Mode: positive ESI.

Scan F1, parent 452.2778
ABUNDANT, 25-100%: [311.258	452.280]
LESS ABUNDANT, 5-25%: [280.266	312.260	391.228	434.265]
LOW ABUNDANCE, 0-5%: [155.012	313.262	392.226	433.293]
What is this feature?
LPE 16:1, C21H42NO7P, [M+H]+; lysophosphatidylethanolamine by its class-specific fragments. Eluted at 324 s.

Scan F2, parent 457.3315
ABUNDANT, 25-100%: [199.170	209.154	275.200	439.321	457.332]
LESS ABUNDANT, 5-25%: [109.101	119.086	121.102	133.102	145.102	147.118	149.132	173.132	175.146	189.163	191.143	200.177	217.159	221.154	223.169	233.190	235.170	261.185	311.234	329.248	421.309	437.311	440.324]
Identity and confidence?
The ion is C29H45O4+. Eluted at 337 s.

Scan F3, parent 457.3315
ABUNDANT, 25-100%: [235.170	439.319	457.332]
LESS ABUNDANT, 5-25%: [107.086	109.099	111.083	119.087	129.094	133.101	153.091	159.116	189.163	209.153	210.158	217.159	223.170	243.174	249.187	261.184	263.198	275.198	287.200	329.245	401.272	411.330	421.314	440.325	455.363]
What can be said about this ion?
The ion is C29H45O4+. Eluted at 321 s.

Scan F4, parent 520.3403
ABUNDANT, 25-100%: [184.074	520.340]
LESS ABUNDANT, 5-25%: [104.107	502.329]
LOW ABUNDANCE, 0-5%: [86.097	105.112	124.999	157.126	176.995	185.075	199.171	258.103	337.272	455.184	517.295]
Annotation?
[M+H]+ of LPC 18:2, C26H50NO7P (rule-based lipid annotation). Double-bond position and branching are not determined. Eluted at 339 s.

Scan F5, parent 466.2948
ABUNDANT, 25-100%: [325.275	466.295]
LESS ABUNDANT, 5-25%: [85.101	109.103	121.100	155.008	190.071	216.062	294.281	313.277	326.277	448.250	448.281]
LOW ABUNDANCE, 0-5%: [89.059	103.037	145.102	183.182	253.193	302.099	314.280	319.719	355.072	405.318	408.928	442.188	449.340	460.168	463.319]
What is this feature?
Level 3: LPE 17:1 | C22H44NO7P | [M+H]+. The chain is known only by its carbons and double bonds. Eluted at 340 s.

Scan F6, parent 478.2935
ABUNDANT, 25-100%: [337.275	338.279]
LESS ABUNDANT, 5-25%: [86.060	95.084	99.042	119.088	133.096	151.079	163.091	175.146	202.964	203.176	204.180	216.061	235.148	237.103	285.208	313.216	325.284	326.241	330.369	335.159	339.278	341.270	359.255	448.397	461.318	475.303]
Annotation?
LPE 18:2, C23H44NO7P, [M+H]+; lysophosphatidylethanolamine by its class-specific fragments. Eluted at 332 s.

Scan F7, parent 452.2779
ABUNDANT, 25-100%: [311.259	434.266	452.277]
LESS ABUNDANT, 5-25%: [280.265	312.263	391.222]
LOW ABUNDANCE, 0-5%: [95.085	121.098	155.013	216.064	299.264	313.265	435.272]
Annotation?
Lipid: LPE 16:1 (C21H42NO7P, [M+H]+). The chain is known only by its carbons and double bonds. Eluted at 325 s.

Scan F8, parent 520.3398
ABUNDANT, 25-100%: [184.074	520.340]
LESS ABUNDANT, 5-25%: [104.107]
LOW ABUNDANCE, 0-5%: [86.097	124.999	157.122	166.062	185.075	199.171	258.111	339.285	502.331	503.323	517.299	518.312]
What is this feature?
lysophosphatidylcholine; LPC 18:2; C26H50NO7P; [M+H]+. Eluted at 338 s.

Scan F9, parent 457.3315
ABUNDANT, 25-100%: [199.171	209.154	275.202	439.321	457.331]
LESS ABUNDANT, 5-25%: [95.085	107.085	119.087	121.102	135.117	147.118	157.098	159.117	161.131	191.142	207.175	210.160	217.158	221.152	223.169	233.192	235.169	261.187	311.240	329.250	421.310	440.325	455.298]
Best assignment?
The ion is C29H45O4+. Eluted at 335 s.

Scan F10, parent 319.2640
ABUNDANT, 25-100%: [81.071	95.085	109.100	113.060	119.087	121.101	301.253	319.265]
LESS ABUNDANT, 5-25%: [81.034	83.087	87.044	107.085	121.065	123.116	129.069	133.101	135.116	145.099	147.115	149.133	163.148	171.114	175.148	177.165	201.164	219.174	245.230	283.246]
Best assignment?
The ion is C21H35O2+. Eluted at 326 s.

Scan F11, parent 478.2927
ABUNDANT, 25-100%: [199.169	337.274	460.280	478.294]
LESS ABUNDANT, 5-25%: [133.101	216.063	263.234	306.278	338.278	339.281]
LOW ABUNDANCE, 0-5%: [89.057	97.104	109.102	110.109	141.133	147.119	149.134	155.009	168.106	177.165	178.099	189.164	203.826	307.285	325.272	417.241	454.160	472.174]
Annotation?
Lipid: LPE 18:2 (C23H44NO7P, [M+H]+). The chain is known only by its carbons and double bonds. Eluted at 337 s.

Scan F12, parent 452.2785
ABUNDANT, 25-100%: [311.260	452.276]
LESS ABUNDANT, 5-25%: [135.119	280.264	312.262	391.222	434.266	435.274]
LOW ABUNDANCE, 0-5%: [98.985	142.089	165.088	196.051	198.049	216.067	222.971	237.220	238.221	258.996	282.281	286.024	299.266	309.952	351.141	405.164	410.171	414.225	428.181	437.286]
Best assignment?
Level 3: LPE 16:1 | C21H42NO7P | [M+H]+. Eluted at 324 s.

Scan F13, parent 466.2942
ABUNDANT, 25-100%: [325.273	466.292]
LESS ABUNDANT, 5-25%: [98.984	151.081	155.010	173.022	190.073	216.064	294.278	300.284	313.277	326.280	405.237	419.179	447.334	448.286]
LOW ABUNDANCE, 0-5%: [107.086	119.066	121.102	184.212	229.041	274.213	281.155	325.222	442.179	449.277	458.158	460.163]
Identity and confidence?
Fragments are those of a lysophosphatidylethanolamine. Mass fits LPE 17:1, C22H44NO7P, as [M+H]+. Eluted at 341 s.

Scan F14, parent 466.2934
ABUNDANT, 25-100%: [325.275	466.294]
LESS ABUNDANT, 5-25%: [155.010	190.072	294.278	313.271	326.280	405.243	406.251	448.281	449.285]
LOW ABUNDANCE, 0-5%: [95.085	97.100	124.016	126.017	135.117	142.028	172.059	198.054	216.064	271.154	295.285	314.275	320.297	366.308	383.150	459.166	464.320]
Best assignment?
lysophosphatidylethanolamine; LPE 17:1; C22H44NO7P; [M+H]+. Eluted at 341 s.

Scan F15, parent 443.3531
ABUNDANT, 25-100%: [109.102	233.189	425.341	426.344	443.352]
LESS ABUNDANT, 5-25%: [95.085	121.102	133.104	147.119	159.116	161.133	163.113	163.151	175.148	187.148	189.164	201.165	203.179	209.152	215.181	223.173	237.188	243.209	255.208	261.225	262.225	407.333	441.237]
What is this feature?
The ion is C29H47O3+. Eluted at 341 s.

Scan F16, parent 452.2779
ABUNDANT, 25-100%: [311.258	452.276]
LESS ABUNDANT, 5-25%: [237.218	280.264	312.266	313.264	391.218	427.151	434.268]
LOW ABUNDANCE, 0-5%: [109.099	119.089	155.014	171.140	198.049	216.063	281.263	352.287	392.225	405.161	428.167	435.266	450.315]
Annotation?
LPE 16:1, C21H42NO7P, [M+H]+; lysophosphatidylethanolamine by its class-specific fragments. Eluted at 326 s.

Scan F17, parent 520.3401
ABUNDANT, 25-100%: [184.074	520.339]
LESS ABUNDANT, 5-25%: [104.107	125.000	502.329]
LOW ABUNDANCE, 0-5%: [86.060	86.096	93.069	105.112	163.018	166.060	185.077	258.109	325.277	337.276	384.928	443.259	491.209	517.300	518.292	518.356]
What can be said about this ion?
Fragments are those of a lysophosphatidylcholine. Mass fits LPC 18:2, C26H50NO7P, as [M+H]+. Double-bond position and branching are not determined. Eluted at 340 s.

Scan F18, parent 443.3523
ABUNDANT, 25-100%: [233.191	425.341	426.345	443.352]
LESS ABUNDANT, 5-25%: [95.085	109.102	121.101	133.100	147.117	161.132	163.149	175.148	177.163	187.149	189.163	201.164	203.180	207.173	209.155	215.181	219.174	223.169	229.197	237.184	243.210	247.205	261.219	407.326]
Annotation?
The ion is C29H47O3+. Eluted at 342 s.

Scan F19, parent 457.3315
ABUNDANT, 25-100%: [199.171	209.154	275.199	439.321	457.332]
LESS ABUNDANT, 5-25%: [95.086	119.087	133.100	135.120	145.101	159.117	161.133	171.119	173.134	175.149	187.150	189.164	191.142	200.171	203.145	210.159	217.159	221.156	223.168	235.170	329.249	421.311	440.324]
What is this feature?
The ion is C29H45O4+. Eluted at 336 s.

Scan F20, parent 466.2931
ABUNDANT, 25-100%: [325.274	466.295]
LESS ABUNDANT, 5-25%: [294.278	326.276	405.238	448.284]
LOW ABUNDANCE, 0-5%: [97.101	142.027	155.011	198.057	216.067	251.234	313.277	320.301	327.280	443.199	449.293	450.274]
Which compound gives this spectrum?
Level 3: LPE 17:1 | C22H44NO7P | [M+H]+. The chain is known only by its carbons and double bonds. Eluted at 342 s.

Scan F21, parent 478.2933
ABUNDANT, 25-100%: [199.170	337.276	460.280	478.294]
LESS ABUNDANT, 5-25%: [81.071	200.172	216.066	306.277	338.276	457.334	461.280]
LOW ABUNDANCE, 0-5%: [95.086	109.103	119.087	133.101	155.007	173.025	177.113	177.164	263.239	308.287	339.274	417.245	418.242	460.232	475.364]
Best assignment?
lysophosphatidylethanolamine; LPE 18:2; C23H44NO7P; [M+H]+. Double-bond position and branching are not determined. Eluted at 336 s.

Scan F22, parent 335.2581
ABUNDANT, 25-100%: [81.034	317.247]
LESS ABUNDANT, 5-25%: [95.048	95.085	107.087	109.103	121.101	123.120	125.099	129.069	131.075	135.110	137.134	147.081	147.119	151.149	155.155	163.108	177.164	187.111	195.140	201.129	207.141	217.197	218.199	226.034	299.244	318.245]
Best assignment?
The ion is C21H35O3+. Eluted at 339 s.

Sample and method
Organism: Homo sapiens
MS platform: maXis
Study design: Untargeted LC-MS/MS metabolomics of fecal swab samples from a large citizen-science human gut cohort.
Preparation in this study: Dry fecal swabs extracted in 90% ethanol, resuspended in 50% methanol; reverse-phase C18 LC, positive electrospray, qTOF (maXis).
Clinical group: unhealthy (not otherwise specified)
Material: feces
Extract: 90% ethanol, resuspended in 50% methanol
Study: AmericanGut3K dataset
